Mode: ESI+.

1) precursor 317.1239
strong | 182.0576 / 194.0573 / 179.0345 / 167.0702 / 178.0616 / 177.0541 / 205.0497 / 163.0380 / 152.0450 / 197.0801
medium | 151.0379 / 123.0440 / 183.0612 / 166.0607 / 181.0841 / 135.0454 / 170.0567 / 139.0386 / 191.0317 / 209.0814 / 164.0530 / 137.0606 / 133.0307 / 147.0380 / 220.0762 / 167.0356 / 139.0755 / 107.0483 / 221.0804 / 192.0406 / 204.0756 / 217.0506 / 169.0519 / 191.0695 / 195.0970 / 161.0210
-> C14H21O8+; most likely C14H20O8 as [M+H]+. No structure assigned. RT 164 s.
Assigned peaks: 107.0483 = C7H7O+; 123.0440 = C7H7O2+; 137.0606 = C8H9O2+; 139.0386 = C7H7O3+; 139.0755 = C8H11O2+; 151.0379 = C8H7O3+; 163.0380 = C9H7O3+; 167.0702 = C9H11O3+; 170.0567 = C8H10O4+•; 178.0616 = C10H10O3+•; 182.0576 = C9H10O4+•; 191.0695 = C11H11O3+; 194.0573 = C10H10O4+•; 197.0801 = C10H13O4+; 205.0497 = C11H9O4+; 209.0814 = C11H13O4+; 217.0506 = C12H9O4+; 221.0804 = C12H13O4+ (loss of C2H8O4)

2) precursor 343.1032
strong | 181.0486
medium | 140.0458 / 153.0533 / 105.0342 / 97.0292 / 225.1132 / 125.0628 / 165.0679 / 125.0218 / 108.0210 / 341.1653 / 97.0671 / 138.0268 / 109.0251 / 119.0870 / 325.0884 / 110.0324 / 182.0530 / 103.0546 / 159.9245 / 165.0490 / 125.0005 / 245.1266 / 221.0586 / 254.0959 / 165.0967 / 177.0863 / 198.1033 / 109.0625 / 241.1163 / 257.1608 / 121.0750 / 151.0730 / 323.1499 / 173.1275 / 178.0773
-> Composition C15H19O9+; not identified further. RT 191 s.
Assigned peaks: 97.0292 = C5H5O2+; 103.0546 = C8H7+; 105.0342 = C7H5O+; 140.0458 = C7H8O3+•; 181.0486 = C9H9O4+; 225.1132 = C12H17O4+

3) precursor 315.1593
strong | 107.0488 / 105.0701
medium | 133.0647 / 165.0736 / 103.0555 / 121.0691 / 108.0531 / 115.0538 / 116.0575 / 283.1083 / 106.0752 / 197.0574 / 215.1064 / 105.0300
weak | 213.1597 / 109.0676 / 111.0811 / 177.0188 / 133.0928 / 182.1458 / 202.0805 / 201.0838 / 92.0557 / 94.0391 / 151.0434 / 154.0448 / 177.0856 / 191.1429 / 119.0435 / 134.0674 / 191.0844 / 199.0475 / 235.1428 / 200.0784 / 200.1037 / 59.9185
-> C19H23O4+; most likely C19H22O4 as [M+H]+. No structure assigned. RT 210 s.
Assigned peaks: 105.0701 = C8H9+; 107.0488 = C7H7O+; 111.0811 = C7H11O+; 115.0538 = C9H7+; 133.0647 = C9H9O+; 215.1064 = C14H15O2+
Possible structures for C19H22O4 [M+H]+ (probability): 14% Platyphyllonol, O=C(CCc1ccc(O)cc1)CC(O)CCc1ccc(O)cc1; 86% other

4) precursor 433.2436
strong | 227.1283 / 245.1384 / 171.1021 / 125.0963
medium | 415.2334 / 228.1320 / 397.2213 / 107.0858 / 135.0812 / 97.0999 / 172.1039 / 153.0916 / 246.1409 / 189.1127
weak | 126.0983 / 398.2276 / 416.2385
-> Best ion formula, uncertain: C21H37O9+. RT 264 s.
Assigned peaks: 107.0858 = C8H11+; 125.0963 = C8H13O+; 135.0812 = C9H11O+; 153.0916 = C9H13O2+; 171.1021 = C9H15O3+; 189.1127 = C9H17O4+; 227.1283 = C12H19O4+; 245.1384 = C12H21O5+; 397.2213 = C21H33O7+ (loss of 2 H2O); 415.2334 = C21H35O8+ (loss of H2O)

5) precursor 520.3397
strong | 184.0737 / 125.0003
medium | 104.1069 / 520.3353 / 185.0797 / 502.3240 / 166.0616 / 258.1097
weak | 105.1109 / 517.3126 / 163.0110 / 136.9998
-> Level 3: LPC 18:2 | C26H50NO7P | [M+H]+. RT 326 s.
Assigned peaks: 104.1069 = C5H14NO+; 125.0003 = C2H6O4P+; 166.0616 = C5H13NO3P+; 184.0737 = C5H15NO4P+; 258.1097 = C8H21NO6P+; 520.3353 = C26H51NO7P+ (precursor)

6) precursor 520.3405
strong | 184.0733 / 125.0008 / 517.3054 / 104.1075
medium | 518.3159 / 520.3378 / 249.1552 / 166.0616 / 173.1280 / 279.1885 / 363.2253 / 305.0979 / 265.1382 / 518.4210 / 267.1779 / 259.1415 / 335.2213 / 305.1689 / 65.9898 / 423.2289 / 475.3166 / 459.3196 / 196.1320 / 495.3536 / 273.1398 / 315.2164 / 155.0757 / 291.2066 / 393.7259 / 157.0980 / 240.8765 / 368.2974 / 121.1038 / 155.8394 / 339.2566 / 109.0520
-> [M+H]+ of LPC 18:2, C26H50NO7P (rule-based lipid annotation). The chain is known only by its carbons and double bonds. RT 328 s.
Assigned peaks: 104.1075 = C5H14NO+; 166.0616 = C5H13NO3P+; 184.0733 = C5H15NO4P+; 196.1320 = C11H18NO2+; 291.2066 = C15H32O3P+; 475.3166 = C25H48O6P+ (loss of CH3NO); 520.3378 = C26H51NO7P+ (precursor)

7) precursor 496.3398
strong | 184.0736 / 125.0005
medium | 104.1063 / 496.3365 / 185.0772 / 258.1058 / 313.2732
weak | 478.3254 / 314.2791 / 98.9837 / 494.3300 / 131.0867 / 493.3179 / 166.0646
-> LPC 16:0, C24H50NO7P, [M+H]+; lysophosphatidylcholine by its class-specific fragments. RT 336 s.
Assigned peaks: 104.1063 = C5H14NO+; 125.0005 = C2H6O4P+; 184.0736 = C5H15NO4P+; 313.2732 = C19H37O3+

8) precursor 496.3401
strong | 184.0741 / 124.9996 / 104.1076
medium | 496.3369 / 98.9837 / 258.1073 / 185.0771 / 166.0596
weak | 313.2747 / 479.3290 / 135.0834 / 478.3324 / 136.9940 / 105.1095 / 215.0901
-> LPC 16:0, C24H50NO7P, [M+H]+; lysophosphatidylcholine by its class-specific fragments. RT 337 s.
Assigned peaks: 98.9837 = H4O4P+; 104.1076 = C5H14NO+; 124.9996 = C2H6O4P+; 184.0741 = C5H15NO4P+; 313.2747 = C19H37O3+; 496.3369 = C24H51NO7P+ (precursor)

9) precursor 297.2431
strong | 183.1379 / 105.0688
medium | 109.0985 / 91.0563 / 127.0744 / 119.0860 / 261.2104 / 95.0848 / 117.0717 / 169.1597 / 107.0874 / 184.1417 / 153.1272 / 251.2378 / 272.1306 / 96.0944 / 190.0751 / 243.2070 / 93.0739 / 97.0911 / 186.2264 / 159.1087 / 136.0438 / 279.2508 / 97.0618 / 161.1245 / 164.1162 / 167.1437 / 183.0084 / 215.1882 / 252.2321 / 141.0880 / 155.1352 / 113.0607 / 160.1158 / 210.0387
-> Composition C18H33O3+; not identified further. RT 367 s.
Assigned peaks: 95.0848 = C7H11+; 105.0688 = C8H9+; 119.0860 = C9H11+; 127.0744 = C7H11O2+; 153.1272 = C10H17O+; 167.1437 = C11H19O+; 169.1597 = C11H21O+; 183.1379 = C11H19O2+; 251.2378 = C17H31O+ (loss of CH2O2)

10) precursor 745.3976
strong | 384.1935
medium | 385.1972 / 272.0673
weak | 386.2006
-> Composition C48H54N2NaO4+; not identified further. RT 411 s.
Assigned peaks: 272.0673 = C16H11NNaO2+

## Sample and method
Study organism: Homo sapiens
Mass spectrometer: maXis
Preparation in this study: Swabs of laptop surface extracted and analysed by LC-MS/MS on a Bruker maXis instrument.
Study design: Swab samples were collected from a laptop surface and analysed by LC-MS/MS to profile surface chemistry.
Material: laptop surface swab
Setting: laptop surface
Dataset: laptop v3
MassIVE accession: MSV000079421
